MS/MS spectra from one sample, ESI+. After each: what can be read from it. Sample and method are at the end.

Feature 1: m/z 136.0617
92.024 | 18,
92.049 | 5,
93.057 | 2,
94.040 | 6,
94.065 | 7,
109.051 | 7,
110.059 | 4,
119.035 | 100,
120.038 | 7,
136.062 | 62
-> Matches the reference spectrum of Adenine. Formula C5H5N5, ion [M+H]+, structure Nc1ncnc2[nH]cnc12. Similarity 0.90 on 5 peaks. Retention 0.3 min.
Assigned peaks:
- m/z 92.024 C4H2N3+ (loss of CH4N2)
- m/z 94.040 C4H4N3+ (loss of CH2N2)
- m/z 109.051 C4H5N4+ (loss of HCN)
- m/z 119.035 C5H3N4+ (loss of NH3)
- m/z 136.062 C5H6N5+ precursor

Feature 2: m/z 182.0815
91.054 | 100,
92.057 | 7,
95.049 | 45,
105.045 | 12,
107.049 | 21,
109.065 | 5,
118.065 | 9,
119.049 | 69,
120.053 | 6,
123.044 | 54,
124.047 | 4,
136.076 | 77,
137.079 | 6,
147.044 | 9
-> [M+H]+, C9H11NO3, NC(Cc1ccc(O)cc1)C(=O)O, Tyrosine [level 2]. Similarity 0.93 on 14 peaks. Retention 0.3 min.
Assigned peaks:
- m/z 91.054 C7H7+ benzyl/tropylium
- m/z 95.049 C6H7O+ (*c1ccc(O)cc1)
- m/z 107.049 C7H7O+ hydroxybenzyl
- m/z 109.065 C7H9O+ (*Cc1ccc(O)cc1)
- m/z 118.065 C8H8N+ (loss of CH2O2 + H2O)
- m/z 119.049 C8H7O+ (loss of CH5NO2)
- m/z 123.044 C7H7O2+ (loss of C2H5NO)
- m/z 136.076 C8H10NO+ tyrosine immonium
- m/z 147.044 C9H7O2+ (loss of H2O + NH3)

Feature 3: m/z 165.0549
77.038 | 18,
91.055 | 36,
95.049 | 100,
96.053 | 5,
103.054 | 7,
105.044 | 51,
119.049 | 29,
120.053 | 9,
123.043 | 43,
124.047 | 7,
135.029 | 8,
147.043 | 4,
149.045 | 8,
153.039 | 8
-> Ion formula C9H9O3+; adduct and structure open. This ion alone may not settle the call. (p = 0.97). Retention 0.4 min.
Assigned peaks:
- m/z 77.038 C6H5+ (loss of C3H4O3)
- m/z 91.055 C7H7+ (loss of C2H2O3)
- m/z 95.049 C6H7O+ (loss of C3H2O2)
- m/z 103.054 C8H7+ (loss of CH2O3)
- m/z 119.049 C8H7O+ (loss of CH2O2)
- m/z 123.043 C7H7O2+ (loss of C2H2O)

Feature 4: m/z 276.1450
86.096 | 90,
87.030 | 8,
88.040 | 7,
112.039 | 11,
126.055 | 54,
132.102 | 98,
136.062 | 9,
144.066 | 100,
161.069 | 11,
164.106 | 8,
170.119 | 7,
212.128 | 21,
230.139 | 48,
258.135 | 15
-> Ion formula C12H22NO6+; adduct and structure open. Class: Carboxylic acids and derivatives. (p = 0.98). Retention 0.4 min.
Assigned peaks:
- m/z 86.096 C5H12N+ (loss of C7H10O6)
- m/z 112.039 C5H6NO2+ (loss of C7H16O4)
- m/z 126.055 C6H8NO2+ (loss of C6H14O4)
- m/z 132.102 C6H14NO2+ (loss of C6H8O4)
- m/z 144.066 C6H10NO3+ (loss of C6H12O3)
- m/z 164.106 C10H14NO+ (loss of C2H8O5)
- m/z 212.128 C11H18NO3+ (loss of CH2O2 + H2O)
- m/z 230.139 C11H20NO4+ (loss of CH2O2)

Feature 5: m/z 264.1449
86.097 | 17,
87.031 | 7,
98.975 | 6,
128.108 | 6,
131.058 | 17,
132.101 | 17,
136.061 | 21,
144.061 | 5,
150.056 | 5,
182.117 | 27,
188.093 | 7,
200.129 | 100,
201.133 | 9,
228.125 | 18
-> Ion formula C11H22NO6+; adduct and structure open. Class: Carboxylic acids and derivatives. (p = 0.94). Retention 0.4 min.
Chance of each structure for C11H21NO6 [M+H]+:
- 0.28 CC(C)CC(NCC(=O)C(O)C(O)CO)C(=O)O
- 0.13 CC(C)CC(NCC1(O)OCC(O)C1O)C(=O)O (in silico)
- 0.59 not listed
Assigned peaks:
- m/z 128.108 C7H14NO+ (loss of C4H8O5)
- m/z 136.061 C4H10NO4+ (loss of C7H12O2)
- m/z 182.117 C10H16NO2+ (loss of CH6O4)
- m/z 188.093 C8H14NO4+ (loss of C3H8O2)
- m/z 200.129 C10H18NO3+ (loss of CH2O2 + H2O)

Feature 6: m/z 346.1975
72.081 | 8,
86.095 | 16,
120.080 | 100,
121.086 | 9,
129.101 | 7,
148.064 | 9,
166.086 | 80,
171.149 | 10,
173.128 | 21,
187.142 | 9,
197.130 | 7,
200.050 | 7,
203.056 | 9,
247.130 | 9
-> Likely formula C15H27N3O6 ([M+H]+, ion C15H28N3O6+). (p = 0.94). Retention 0.5 min.
Chance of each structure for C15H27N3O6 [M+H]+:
- 0.04 Val-Leu-Asp, CC(C)CC(NC(=O)C(N)C(C)C)C(=O)NC(CC(=O)O)C(=O)O
- 0.03 Leu-Val-Asp, CC(C)CC(N)C(=O)NC(C(=O)NC(CC(=O)O)C(=O)O)C(C)C
- 0.03 Leu-Asp-Val, CC(C)CC(N)C(=O)NC(CC(=O)O)C(=O)NC(C(=O)O)C(C)C
- 0.90 not listed
Assigned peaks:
- m/z 72.081 C4H10N+
- m/z 120.080 C8H10N+
- m/z 166.086 C9H12NO2+ (loss of C6H16N2O4)
- m/z 171.149 C9H19N2O+ (loss of C6H9NO5)
- m/z 173.128 C8H17N2O2+ (loss of C7H11NO4)
- m/z 203.056 C8H11O6+ (loss of C7H17N3)
- m/z 247.130 C10H19N2O5+ (loss of C5H9NO)

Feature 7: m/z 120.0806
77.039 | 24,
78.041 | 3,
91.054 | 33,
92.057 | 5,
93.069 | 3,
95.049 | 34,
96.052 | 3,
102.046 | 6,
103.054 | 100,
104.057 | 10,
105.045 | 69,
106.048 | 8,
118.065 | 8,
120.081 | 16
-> Ion formula C8H10N+; adduct and structure open. (p = 1.00). Retention 0.5 min.
Assigned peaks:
- m/z 77.039 C6H5+ (loss of C2H5N)
- m/z 91.054 C7H7+ (loss of CH3N)
- m/z 103.054 C8H7+ (loss of NH3)
- m/z 120.081 C8H10N+ precursor

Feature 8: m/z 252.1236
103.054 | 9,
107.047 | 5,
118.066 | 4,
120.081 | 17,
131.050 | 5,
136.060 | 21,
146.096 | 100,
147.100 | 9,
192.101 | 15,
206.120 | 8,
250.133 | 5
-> Likely formula C13H17NO4 ([M+H]+, ion C13H18NO4+). (p = 0.94). Retention 0.9 min.
Chance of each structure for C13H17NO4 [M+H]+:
- 0.24 1-methyl hydrogen 3-phenyl-2(s),2'(s)-iminodipropionate, COC(=O)C(Cc1ccccc1)NC(C)C(=O)O
- 0.76 not listed
Assigned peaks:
- m/z 103.054 C8H7+ (loss of C5H11NO4)
- m/z 120.081 C8H10N+ (loss of C5H8O4)
- m/z 136.060 C4H10NO4+ (loss of C9H8)
- m/z 146.096 C10H12N+ (loss of C3H6O4)

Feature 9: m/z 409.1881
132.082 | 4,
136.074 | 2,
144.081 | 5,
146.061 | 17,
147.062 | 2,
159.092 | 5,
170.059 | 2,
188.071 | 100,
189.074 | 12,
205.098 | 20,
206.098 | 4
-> Ion formula C22H25N4O4+; adduct and structure open. (p = 0.99). Retention 0.9 min.
Chance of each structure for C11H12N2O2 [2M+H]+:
- 0.30 Tryptophan, NC(Cc1c[nH]c2ccccc12)C(=O)O
- 0.70 not listed
Assigned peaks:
- m/z 144.081 C10H10N+
- m/z 146.061 C9H8NO+
- m/z 159.092 C10H11N2+
- m/z 188.071 C11H10NO2+
- m/z 205.098 C11H13N2O2+

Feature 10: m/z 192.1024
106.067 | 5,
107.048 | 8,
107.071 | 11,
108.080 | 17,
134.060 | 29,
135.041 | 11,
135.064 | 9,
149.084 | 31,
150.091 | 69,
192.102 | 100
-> Ion formula C11H14NO2+; adduct and structure open. Class: Pyridines and derivatives. (p = 1.00). Retention 2.7 min.
Assigned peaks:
- m/z 108.080 C7H10N+ (loss of C4H4O2)
- m/z 134.060 C8H8NO+ (loss of C3H6O)
- m/z 149.084 C9H11NO+•
- m/z 150.091 C9H12NO+ (loss of C2H2O)
- m/z 192.102 C11H14NO2+ precursor

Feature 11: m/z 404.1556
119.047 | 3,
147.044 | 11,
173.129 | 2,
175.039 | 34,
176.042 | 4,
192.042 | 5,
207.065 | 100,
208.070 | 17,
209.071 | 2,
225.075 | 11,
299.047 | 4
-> Likely formula C17H22O10 ([M+NH4]+, ion C17H26NO10+). (p = 0.96). Retention 3.2 min.
Chance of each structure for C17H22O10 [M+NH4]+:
- 0.44 Sinapic acid O-glucoside, COc1cc(C=CC(=O)O)cc(OC)c1OC1OC(CO)C(O)C(O)C1O
- 0.40 Sinapoylhexoside, COc1cc(C=CC(=O)OC2OC(CO)C(O)C(O)C2O)cc(OC)c1O
- 0.16 not listed
Assigned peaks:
- m/z 147.044 C9H7O2+
- m/z 175.039 C10H7O3+
- m/z 207.065 C11H11O4+ (loss of C6H15NO6)
- m/z 225.075 C11H13O5+ (loss of C6H13NO5)

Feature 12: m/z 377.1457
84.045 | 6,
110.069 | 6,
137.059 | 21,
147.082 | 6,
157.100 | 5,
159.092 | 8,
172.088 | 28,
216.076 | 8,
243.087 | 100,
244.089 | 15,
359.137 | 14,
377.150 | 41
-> Riboflavin, Cc1cc2nc3c(=O)[nH]c(=O)nc-3n(CC(O)C(O)C(O)CO)c2cc1C; C17H20N4O6, [M+H]+. No standard was run. (p = 0.92). Retention 3.3 min.
Chance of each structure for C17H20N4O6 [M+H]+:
- 0.92 Riboflavin, Cc1cc2nc3c(=O)[nH]c(=O)nc-3n(CC(O)C(O)C(O)CO)c2cc1C
- 0.08 not listed
Assigned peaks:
- m/z 84.045 C4H6NO+
- m/z 137.059 C8H9O2+
- m/z 159.092 C10H11N2+
- m/z 172.088 C12H12O+•
- m/z 216.076 C11H10N3O2+ (loss of C6H11NO4)
- m/z 377.150 C17H21N4O6+ precursor

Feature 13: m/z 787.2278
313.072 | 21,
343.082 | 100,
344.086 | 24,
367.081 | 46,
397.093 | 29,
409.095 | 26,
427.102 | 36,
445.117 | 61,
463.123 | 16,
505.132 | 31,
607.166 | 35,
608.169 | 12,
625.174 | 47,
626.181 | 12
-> Likely formula C34H42O21 ([M+H]+, ion C34H43O21+). (p = 0.98). Retention 3.3 min.
Assigned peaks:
- m/z 343.082 C18H15O7+
- m/z 367.081 C20H15O7+
- m/z 397.093 C21H17O8+
- m/z 427.102 C22H19O9+
- m/z 445.117 C15H25O15+
- m/z 463.123 C22H23O11+
- m/z 505.132 C24H25O12+
- m/z 607.166 C28H31O15+ (loss of C6H12O6)
- m/z 625.174 C28H33O16+ (loss of C6H10O5)
- m/z 626.181 C28H34O16+•

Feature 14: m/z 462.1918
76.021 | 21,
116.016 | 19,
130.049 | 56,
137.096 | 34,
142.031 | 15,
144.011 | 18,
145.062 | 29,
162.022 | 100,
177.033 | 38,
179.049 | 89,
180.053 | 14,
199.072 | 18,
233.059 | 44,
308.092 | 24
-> Likely formula C19H31N3O8S ([M+H]+, ion C19H32N3O8S+). Class: Carboxylic acids and derivatives. (p = 0.90). Retention 3.4 min.
Assigned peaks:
- m/z 76.021 C2H6NS+
- m/z 116.016 C4H6NOS+
- m/z 130.049 C5H8NO3+
- m/z 137.096 C9H13O+
- m/z 144.011 C5H6NO2S+
- m/z 162.022 C5H8NO3S+
- m/z 199.072 C8H11N2O4+
- m/z 308.092 C10H18N3O6S+ (loss of C9H14O2)

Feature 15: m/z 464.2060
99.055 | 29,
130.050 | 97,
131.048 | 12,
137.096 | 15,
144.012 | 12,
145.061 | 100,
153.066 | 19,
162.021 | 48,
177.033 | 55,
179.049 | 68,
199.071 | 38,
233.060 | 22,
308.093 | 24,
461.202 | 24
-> Likely formula C19H33N3O8S ([M+H]+, ion C19H34N3O8S+). (p = 0.90). Retention 3.4 min.
Chance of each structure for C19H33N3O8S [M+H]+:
- 0.30 GSHNA, CCCCCC1OC(O)CC1SCC(NC(=O)CCC(N)C(=O)O)C(=O)NCC(=O)O
- 0.08 4-hydroxynonenal glutathione, CCCCCC(O)C(CC=O)SCC(NC(=O)CCC(N)C(=O)O)C(=O)NCC(=O)O
- 0.62 not listed
Assigned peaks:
- m/z 99.055 C4H7N2O+
- m/z 130.050 C5H8NO3+
- m/z 131.048 C9H7O+
- m/z 137.096 C9H13O+
- m/z 145.061 C5H9N2O3+
- m/z 153.066 C7H9N2O2+
- m/z 199.071 C8H11N2O4+

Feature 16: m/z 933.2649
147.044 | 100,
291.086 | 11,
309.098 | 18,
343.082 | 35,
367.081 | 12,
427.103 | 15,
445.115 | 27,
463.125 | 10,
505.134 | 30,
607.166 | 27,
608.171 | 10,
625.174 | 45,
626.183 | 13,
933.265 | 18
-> Level 2: C43H48O23 | [M+H]+ | COc1cc(-c2cc(=O)c3c(O)c(C4OC(CO)C(O)C(OC5OC(CO)C(O)C(O)C5OC5OC(CO)C(O)C(O)C5O)C4OC(=O)C=Cc4ccc(O)cc4)c(O)cc3o2)ccc1O Regioisomers cannot be ruled out by MS2. Retention 3.5 min.
Assigned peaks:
- m/z 147.044 C9H7O2+
- m/z 291.086 C15H15O6+
- m/z 309.098 C15H17O7+
- m/z 343.082 C18H15O7+
- m/z 367.081 C20H15O7+
- m/z 427.103 C22H19O9+
- m/z 445.115 C22H21O10+
- m/z 463.125 C22H23O11+
- m/z 505.134 C24H25O12+
- m/z 607.166 C28H31O15+
- m/z 625.174 C28H33O16+
- m/z 626.183 C28H34O16+•
- m/z 933.265 C43H49O23+ precursor

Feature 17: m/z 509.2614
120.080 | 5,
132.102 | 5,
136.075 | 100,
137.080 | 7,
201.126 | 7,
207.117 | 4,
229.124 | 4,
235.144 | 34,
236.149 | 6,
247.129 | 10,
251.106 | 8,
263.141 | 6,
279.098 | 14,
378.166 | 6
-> Likely formula C24H36N4O8 ([M+H]+, ion C24H37N4O8+). (p = 0.96). Retention 3.6 min.
Chance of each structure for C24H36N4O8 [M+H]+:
- 0.13 CC(C)CC(NC(=O)C(CC(=O)O)NC(=O)C(Cc1ccc(O)cc1)NC(=O)C(N)C(C)C)C(=O)O (in silico)
- 0.03 CCC(C)C(NC(=O)C(CC(=O)O)NC(=O)C(Cc1ccc(O)cc1)NC(=O)C(N)C(C)C)C(=O)O (in silico)
- 0.84 not listed
Assigned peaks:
- m/z 120.080 C8H10N+
- m/z 132.102 C6H14NO2+
- m/z 136.075 C8H10NO+
- m/z 235.144 C13H19N2O2+
- m/z 247.129 C10H19N2O5+
- m/z 251.106 C17H15O2+
- m/z 279.098 C13H15N2O5+
- m/z 378.166 C18H24N3O6+ (loss of C6H13NO2)

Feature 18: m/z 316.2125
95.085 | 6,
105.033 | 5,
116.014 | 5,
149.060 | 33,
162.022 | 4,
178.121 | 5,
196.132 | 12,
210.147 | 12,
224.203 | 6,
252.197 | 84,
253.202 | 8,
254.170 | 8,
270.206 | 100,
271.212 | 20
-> Likely formula C16H29NO5 ([M+H]+, ion C16H30NO5+). (p = 0.85). Retention 3.9 min.
Assigned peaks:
- m/z 95.085 C7H11+
- m/z 105.033 C7H5O+
- m/z 149.060 C9H9O2+ (loss of C7H21NO3)
- m/z 196.132 C11H18NO2+ (loss of C5H12O3)
- m/z 252.197 C15H26NO2+ (loss of CH2O2 + H2O)
- m/z 270.206 C15H28NO3+ (loss of CH2O2)

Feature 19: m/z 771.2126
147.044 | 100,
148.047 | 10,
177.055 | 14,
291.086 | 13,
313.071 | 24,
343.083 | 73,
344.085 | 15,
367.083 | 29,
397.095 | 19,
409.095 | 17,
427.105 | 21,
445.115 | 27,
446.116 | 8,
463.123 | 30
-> Ion formula C37H39O18+; adduct and structure open. Class: Flavonoids. (p = 1.00). Retention 4.0 min.
Assigned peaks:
- m/z 147.044 C9H7O2+
- m/z 177.055 C10H9O3+
- m/z 291.086 C15H15O6+
- m/z 313.071 C17H13O6+
- m/z 343.083 C18H15O7+
- m/z 367.083 C20H15O7+
- m/z 445.115 C22H21O10+
- m/z 463.123 C22H23O11+

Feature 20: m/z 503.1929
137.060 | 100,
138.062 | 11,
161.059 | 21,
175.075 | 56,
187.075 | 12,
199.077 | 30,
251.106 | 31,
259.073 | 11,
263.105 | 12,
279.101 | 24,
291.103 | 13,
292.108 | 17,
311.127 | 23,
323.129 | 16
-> Ion formula C26H31O10+; adduct and structure open. (p = 1.00). Retention 4.1 min.
Assigned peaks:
- m/z 137.060 C8H9O2+
- m/z 161.059 C10H9O2+
- m/z 175.075 C11H11O2+
- m/z 187.075 C12H11O2+
- m/z 251.106 C17H15O2+
- m/z 279.101 C18H15O3+
- m/z 291.103 C19H15O3+
- m/z 292.108 C19H16O3+•
- m/z 311.127 C19H19O4+ (loss of C7H12O6)
- m/z 323.129 C20H19O4+ (loss of C6H12O6)

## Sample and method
Source given for the study: food metagenome
Acquired on: maXis
Material: Cucumber_raw
Title: Qemistree Food data set with inputs
Accession: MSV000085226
